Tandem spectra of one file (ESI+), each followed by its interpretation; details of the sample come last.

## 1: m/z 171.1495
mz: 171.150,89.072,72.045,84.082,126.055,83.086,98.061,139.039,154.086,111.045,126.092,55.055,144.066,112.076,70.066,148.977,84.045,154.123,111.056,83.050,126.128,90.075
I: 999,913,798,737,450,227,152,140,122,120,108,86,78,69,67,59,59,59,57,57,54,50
ion: C9H19N2O+ (precursor),C3H9N2O+ (loss of C6H10),C3H6NO+ (loss of C6H13N),C5H10N+ (loss of C4H9NO),-,C6H11+ (loss of C3H8N2O),C5H8NO+ (loss of C4H11N),-,-,-,C7H12NO+ (loss of C2H7N),C4H7+,-,C6H10NO+ (loss of C3H9N),C4H8N+,-,C4H6NO+ (loss of C5H13N),C9H16NO+ (loss of NH3),-,C5H7O+ (loss of C4H12N2),C8H16N+ (loss of CH3NO),-
Assignment: C9H19N2O+; most likely C9H18N2O as [M+H]+. No structure assigned. tR 233 s.
Ranked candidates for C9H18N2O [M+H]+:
  3-Cyclohexyl-1,1-dimethylurea, CN(C)C(=O)NC1CCCCC1 (0.19)
  other (0.81)

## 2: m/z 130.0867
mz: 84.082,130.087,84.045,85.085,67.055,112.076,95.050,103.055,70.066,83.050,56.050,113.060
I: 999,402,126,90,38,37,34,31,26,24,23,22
ion: C5H10N+ (loss of CH2O2),C6H12NO2+ (precursor),C4H6NO+ (loss of C2H6O),-,-,-,-,-,-,-,-,-
Assignment: The ion is C6H12NO2+. tR 235 s.

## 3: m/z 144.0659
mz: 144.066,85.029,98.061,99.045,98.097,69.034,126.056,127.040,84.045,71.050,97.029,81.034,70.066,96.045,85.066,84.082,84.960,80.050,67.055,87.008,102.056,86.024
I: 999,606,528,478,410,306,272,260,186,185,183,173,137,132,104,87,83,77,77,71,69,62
ion: C6H10NO3+ (precursor),C4H5O2+ (loss of C2H5NO),C5H8NO+ (loss of CH2O2),C5H7O2+ (loss of CH3NO),-,C4H5O+ (loss of C2H5NO2),C6H8NO2+ (loss of H2O),C6H7O3+ (loss of NH3),C4H6NO+ (loss of C2H4O2),C4H7O+ (loss of C2H3NO2),C5H5O2+ (loss of CH5NO),C5H5O+ (loss of CH5NO2),C4H8N+ (loss of C2H2O3),C5H6NO+ (loss of CH4O2),C5H9O+ (loss of CHNO2),-,-,C5H6N+ (loss of CH2O2 + H2O),C5H7+ (loss of CH3NO3),C3H3O3+ (loss of C3H7N),C4H8NO2+ (loss of C2H2O),C3H4NO2+ (loss of C3H6O)
Assignment: The ion is C6H10NO3+. tR 241 s.

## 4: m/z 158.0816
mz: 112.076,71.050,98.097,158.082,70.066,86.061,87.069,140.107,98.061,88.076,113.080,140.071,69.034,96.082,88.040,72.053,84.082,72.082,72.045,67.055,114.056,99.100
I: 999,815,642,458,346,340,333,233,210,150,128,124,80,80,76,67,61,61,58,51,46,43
ion: C6H10NO+ (loss of CH2O2),C4H7O+ (loss of C3H5NO2),-,C7H12NO3+ (precursor),C4H8N+ (loss of C3H4O3),C4H8NO+ (loss of C3H4O2),-,-,C5H8NO+ (loss of C2H4O2),C4H10NO+ (loss of C3H2O2),-,C7H10NO2+ (loss of H2O),C4H5O+ (loss of C3H7NO2),C6H10N+ (loss of CH2O3),C3H6NO2+ (loss of C4H6O),-,C5H10N+ (loss of C2H2O3),C4H10N+ (loss of C3H2O3),C3H6NO+ (loss of C4H6O2),C5H7+ (loss of C2H5NO3),C5H8NO2+ (loss of C2H4O),-
Assignment: C7H12NO3+; most likely C7H11NO3 as [M+H]+. No structure assigned. tR 243 s.

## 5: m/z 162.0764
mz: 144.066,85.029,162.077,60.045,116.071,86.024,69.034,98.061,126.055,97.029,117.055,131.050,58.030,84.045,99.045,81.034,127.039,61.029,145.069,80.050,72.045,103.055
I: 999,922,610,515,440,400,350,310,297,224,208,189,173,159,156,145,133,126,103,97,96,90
ion: C6H10NO3+ (loss of H2O),C4H5O2+ (loss of C2H7NO2),C6H12NO4+ (precursor),C2H6NO+,C5H10NO2+ (loss of CH2O2),C3H4NO2+ (loss of C3H8O2),C4H5O+ (loss of C2H7NO3),C5H8NO+ (loss of CH2O2 + H2O),C6H8NO2+ (loss of 2 H2O),C5H5O2+ (loss of CH7NO2),C5H9O3+ (loss of CH3NO),-,C2H4NO+,C4H6NO+ (loss of C2H6O3),C5H7O2+ (loss of CH5NO2),C5H5O+ (loss of CH7NO3),C6H7O3+ (loss of H2O + NH3),C2H5O2+,-,C5H6N+ (loss of CH6O4),C3H6NO+ (loss of C3H6O3),-
Assignment: The ion is C6H12NO4+. tR 243 s.
Ranked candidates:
  2-amino-3,4,5,6-tetrahydroxyhexanal, NC(C=O)C(O)C(O)C(O)CO as [M+H-H2O]+ (0.11)
  Glucosamine, NC1C(O)OC(CO)C(O)C1O as [M+H-H2O]+ (0.05)
  3-amino-2,3-dideoxy-scyllo-inosose, NC1CC(=O)C(O)C(O)C1O as [M+H]+ (0.03)
  other (0.81)

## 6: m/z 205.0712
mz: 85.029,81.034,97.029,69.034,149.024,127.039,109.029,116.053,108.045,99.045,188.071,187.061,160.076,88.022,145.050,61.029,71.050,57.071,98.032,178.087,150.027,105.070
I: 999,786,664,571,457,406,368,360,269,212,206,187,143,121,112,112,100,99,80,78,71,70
ion: C4H5O2+,C5H5O+,C5H5O2+,C4H5O+,-,C6H7O3+ (loss of C2H6O3),C6H5O2+ (loss of C2H8O4),-,-,C5H7O2+,-,C8H11O5+ (loss of H2O),-,-,C6H9O4+ (loss of C2H4O2),C2H5O2+,C4H7O+,C4H9+,-,-,-,-
Assignment: The ion is C8H13O6+. tR 250 s.

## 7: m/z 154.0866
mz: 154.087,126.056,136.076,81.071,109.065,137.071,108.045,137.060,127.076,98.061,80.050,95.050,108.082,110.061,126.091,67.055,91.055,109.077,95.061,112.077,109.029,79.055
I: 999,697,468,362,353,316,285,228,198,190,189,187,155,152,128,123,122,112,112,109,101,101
ion: C8H12NO2+ (precursor),C6H8NO2+ (loss of C2H4),C8H10NO+ (loss of H2O),C6H9+ (loss of C2H3NO2),C7H9O+ (loss of CH3NO),-,C6H6NO+ (loss of C2H6O),C8H9O2+ (loss of NH3),C7H11O2+ (loss of HCN),C5H8NO+ (loss of C3H4O),C5H6N+ (loss of C3H6O2),C6H7O+ (loss of C2H5NO),C7H10N+ (loss of CH2O2),C6H8NO+ (loss of C2H4O),C7H12NO+ (loss of CO),C5H7+ (loss of C3H5NO2),C7H7+ (loss of CH5NO2),-,-,C6H10NO+ (loss of C2H2O),C6H5O2+ (loss of C2H7N),C6H7+ (loss of C2H5NO2)
Assignment: The ion is C8H12NO2+. tR 253 s.

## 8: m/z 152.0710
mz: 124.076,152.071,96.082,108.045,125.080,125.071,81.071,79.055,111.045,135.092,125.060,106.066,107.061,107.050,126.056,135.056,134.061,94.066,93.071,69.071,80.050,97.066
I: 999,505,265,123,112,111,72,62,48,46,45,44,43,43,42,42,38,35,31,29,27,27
ion: C7H10NO+ (loss of CO),C8H10NO2+ (precursor),C6H10N+ (loss of C2O2),C6H6NO+ (loss of C2H4O),-,-,C6H9+ (loss of C2HNO2),C6H7+ (loss of C2H3NO2),C6H7O2+ (loss of C2H3N),-,C7H9O2+ (loss of HCN),C7H8N+ (loss of CH2O2),-,C7H7O+ (loss of CH3NO),C6H8NO2+ (loss of C2H2),-,-,-,-,-,-,-
Assignment: The ion is C8H10NO2+. tR 253 s.

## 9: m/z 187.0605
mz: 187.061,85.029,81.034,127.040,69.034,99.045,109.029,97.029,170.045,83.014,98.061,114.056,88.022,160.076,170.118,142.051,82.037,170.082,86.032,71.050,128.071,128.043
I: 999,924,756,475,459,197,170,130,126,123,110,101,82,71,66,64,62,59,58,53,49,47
ion: C8H11O5+ (precursor),C4H5O2+,C5H5O+,C6H7O3+ (loss of C2H4O2),C4H5O+,C5H7O2+ (loss of C3H4O3),C6H5O2+ (loss of C2H6O3),C5H5O2+ (loss of C3H6O3),-,C4H3O2+,-,-,-,-,-,-,-,-,-,C4H7O+,-,-
Assignment: The ion is C8H11O5+. tR 255 s.
Ranked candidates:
  CC(=O)OC1C2OCC(O2)C(O)C1O as [M+H-H2O]+ (0.15)
  CC(=O)OC1C(O)C2COC(O2)C1O as [M+H-H2O]+ (0.12)
  CC(=O)OC1C2OCC(O2)C2OC21 as [M+H]+ (0.03)
  other (0.70)

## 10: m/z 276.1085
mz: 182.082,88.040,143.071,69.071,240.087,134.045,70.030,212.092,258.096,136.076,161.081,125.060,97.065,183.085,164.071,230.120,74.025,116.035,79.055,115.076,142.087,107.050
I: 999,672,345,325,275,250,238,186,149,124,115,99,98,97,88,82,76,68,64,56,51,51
ion: C9H12NO3+ (loss of C2H6O4),C3H6NO2+,C7H11O3+,C5H9+,-,C4H8NO4+,C3H4NO+,C10H14NO4+ (loss of CH2O2 + H2O),-,C8H10NO+,C7H13O4+,C7H9O2+,C6H9O+,-,C9H10NO2+,-,C2H4NO2+,C4H6NO3+,C6H7+,C6H11O2+,C7H12NO2+,C7H7O+
Assignment: The ion is C11H18NO7+. tR 262 s.

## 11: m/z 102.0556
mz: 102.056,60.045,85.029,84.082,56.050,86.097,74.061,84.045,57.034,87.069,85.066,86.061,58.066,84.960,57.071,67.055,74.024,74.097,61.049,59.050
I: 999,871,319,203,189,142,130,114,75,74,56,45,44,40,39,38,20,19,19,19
ion: C4H8NO2+ (precursor),C2H6NO+ (loss of C2H2O),C4H5O2+ (loss of NH3),-,C3H6N+ (loss of CH2O2),-,C3H8NO+ (loss of CO),C4H6NO+ (loss of H2O),C3H5O+ (loss of CH3NO),-,-,-,C3H8N+ (loss of CO2),-,-,-,-,-,-,-
Assignment: The ion is C4H8NO2+. tR 266 s.

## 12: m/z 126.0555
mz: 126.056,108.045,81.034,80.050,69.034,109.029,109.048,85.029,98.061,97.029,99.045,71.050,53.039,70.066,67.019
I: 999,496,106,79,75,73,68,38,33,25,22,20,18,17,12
ion: C6H8NO2+ (precursor),C6H6NO+ (loss of H2O),C5H5O+ (loss of CH3NO),C5H6N+ (loss of CH2O2),C4H5O+ (loss of C2H3NO),C6H5O2+ (loss of NH3),-,C4H5O2+ (loss of C2H3N),C5H8NO+ (loss of CO),C5H5O2+ (loss of CH3N),C5H7O2+ (loss of HCN),C4H7O+ (loss of C2HNO),-,-,-
Assignment: The ion is C6H8NO2+. tR 272 s.

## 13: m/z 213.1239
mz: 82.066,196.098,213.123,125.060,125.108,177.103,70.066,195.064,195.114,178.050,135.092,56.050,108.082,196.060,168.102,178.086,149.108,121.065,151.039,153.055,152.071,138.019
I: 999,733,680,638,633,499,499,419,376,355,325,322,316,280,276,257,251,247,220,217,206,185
ion: C5H8N+,C10H14NO3+ (loss of NH3),C10H17N2O3+ (precursor),C7H9O2+ (loss of C3H8N2O),C7H13N2+ (loss of C3H4O3),C10H13N2O+ (loss of 2 H2O),C4H8N+,-,C10H15N2O2+ (loss of H2O),-,C8H11N2+ (loss of C2H6O3),C3H6N+,C7H10N+,-,C9H14NO2+ (loss of CH3NO),C10H12NO2+ (loss of H2O + NH3),C9H13N2+ (loss of CH2O2 + H2O),C8H9O+ (loss of C2H8N2O2),-,C8H9O3+ (loss of C2H8N2),C8H10NO2+ (loss of C2H7NO),-
Assignment: The ion is C10H17N2O3+. tR 273 s.

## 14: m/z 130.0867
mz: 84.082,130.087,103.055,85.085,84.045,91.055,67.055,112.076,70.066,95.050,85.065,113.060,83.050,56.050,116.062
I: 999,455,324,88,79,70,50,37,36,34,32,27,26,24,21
ion: C5H10N+ (loss of CH2O2),C6H12NO2+ (precursor),-,-,C4H6NO+ (loss of C2H6O),-,C5H7+ (loss of CH5NO2),-,-,-,-,-,-,-,-
Assignment: C6H12NO2+; most likely C6H11NO2 as [M+H]+. No structure assigned. tR 282 s.

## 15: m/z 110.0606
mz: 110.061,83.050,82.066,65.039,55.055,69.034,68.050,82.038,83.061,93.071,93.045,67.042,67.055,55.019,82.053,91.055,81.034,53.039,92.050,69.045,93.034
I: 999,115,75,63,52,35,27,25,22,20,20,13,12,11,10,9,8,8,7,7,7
ion: C6H8NO+ (precursor),C5H7O+ (loss of HCN),C5H8N+ (loss of CO),C5H5+ (loss of CH3NO),C4H7+ (loss of C2HNO),C4H5O+ (loss of C2H3N),C4H6N+ (loss of C2H2O),-,-,-,-,-,C5H7+ (loss of HNCO),C3H3O+ (loss of C3H5N),-,-,C5H5O+ (loss of CH3N),C4H5+ (loss of C2H3NO),C6H6N+ (loss of H2O),-,C6H5O+ (loss of NH3)
Assignment: The ion is C6H8NO+. tR 286 s.

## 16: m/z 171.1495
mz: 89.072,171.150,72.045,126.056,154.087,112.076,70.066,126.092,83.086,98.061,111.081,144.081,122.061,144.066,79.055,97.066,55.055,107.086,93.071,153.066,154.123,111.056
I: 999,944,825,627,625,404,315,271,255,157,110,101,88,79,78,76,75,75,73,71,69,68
ion: C3H9N2O+ (loss of C6H10),C9H19N2O+ (precursor),C3H6NO+ (loss of C6H13N),-,-,C6H10NO+ (loss of C3H9N),C4H8N+,C7H12NO+ (loss of C2H7N),C6H11+ (loss of C3H8N2O),C5H8NO+ (loss of C4H11N),C7H11O+ (loss of C2H8N2),-,-,-,C6H7+ (loss of C3H12N2O),C6H9O+ (loss of C3H10N2),C4H7+,C8H11+ (loss of CH8N2O),C7H9+ (loss of C2H10N2O),-,C9H16NO+ (loss of NH3),-
Assignment: C9H19N2O+; most likely C9H18N2O as [M+H]+. No structure assigned. tR 286 s.
Ranked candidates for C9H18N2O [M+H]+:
  3-Cyclohexyl-1,1-dimethylurea, CN(C)C(=O)NC1CCCCC1 (0.19)
  other (0.81)

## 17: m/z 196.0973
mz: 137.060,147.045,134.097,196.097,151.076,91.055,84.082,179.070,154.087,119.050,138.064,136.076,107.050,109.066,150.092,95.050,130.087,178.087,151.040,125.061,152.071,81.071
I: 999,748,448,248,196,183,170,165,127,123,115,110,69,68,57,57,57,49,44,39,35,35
ion: C8H9O2+ (loss of C2H5NO),C9H7O2+ (loss of CH7NO),C9H12N+ (loss of CH2O3),C10H14NO3+ (precursor),C9H11O2+ (loss of CH3NO),C7H7+,C5H10N+,-,C8H12NO2+ (loss of C2H2O),C8H7O+ (loss of C2H7NO2),-,C8H10NO+ (loss of C2H4O2),C7H7O+ (loss of C3H7NO2),C7H9O+ (loss of C3H5NO2),C9H12NO+ (loss of CH2O2),C6H7O+,C6H12NO2+ (loss of C4H2O),C10H12NO2+ (loss of H2O),C8H7O3+ (loss of C2H7N),-,-,-
Assignment: C10H14NO3+; most likely C10H13NO3 as [M+H]+. No structure assigned. tR 293 s.

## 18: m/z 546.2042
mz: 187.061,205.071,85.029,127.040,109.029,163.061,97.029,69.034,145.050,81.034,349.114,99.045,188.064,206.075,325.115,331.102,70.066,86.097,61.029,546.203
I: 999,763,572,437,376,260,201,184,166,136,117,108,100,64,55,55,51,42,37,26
ion: C8H11O5+,C8H13O6+,C4H5O2+,C6H7O3+,C6H5O2+,C6H11O5+,C5H5O2+,C4H5O+,C6H9O4+,C5H5O+,C14H21O10+,C5H7O2+,-,-,C12H21O10+,-,-,-,-,C20H36NO16+ (precursor)
Assignment: C20H36NO16+; most likely C20H32O16 as [M+NH4]+. No structure assigned. tR 294 s.

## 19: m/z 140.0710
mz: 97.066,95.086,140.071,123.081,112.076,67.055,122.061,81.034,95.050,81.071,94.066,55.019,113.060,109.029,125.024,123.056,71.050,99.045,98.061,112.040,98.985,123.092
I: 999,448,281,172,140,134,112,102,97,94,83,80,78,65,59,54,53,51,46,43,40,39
ion: C6H9O+ (loss of HNCO),-,C7H10NO2+ (precursor),-,C6H10NO+ (loss of CO),C5H7+ (loss of C2H3NO2),C7H8NO+ (loss of H2O),C5H5O+ (loss of C2H5NO),C6H7O+ (loss of CH3NO),C6H9+ (loss of CHNO2),C6H8N+ (loss of CH2O2),C3H3O+ (loss of C4H7NO),C6H9O2+ (loss of HCN),C6H5O2+ (loss of CH5N),-,-,C4H7O+ (loss of C3H3NO),C5H7O2+ (loss of C2H3N),C5H8NO+ (loss of C2H2O),C5H6NO2+ (loss of C2H4),-,-
Assignment: The ion is C7H10NO2+. tR 304 s.

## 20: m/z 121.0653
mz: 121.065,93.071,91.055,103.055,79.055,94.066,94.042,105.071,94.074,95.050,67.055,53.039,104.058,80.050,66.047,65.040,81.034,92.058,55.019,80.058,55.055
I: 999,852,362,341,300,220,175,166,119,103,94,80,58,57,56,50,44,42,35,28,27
ion: C8H9O+ (precursor),C7H9+ (loss of CO),C7H7+ (loss of CH2O),C8H7+ (loss of H2O),C6H7+ (loss of C2H2O),-,C6H6O+•,-,-,C6H7O+ (loss of C2H2),C5H7+ (loss of C3H2O),C4H5+ (loss of C4H4O),-,-,-,C5H5+ (loss of C3H4O),C5H5O+ (loss of C3H4),-,C3H3O+ (loss of C5H6),-,-
Assignment: The ion is C8H9O+. tR 309 s.

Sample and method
Source: Cyrtopodium glutiniferum
Acquired on: Q Exactive Plus
Preparation in this study: Orchid extracts analysed on a Q Exactive Plus mass spectrometer.
Study: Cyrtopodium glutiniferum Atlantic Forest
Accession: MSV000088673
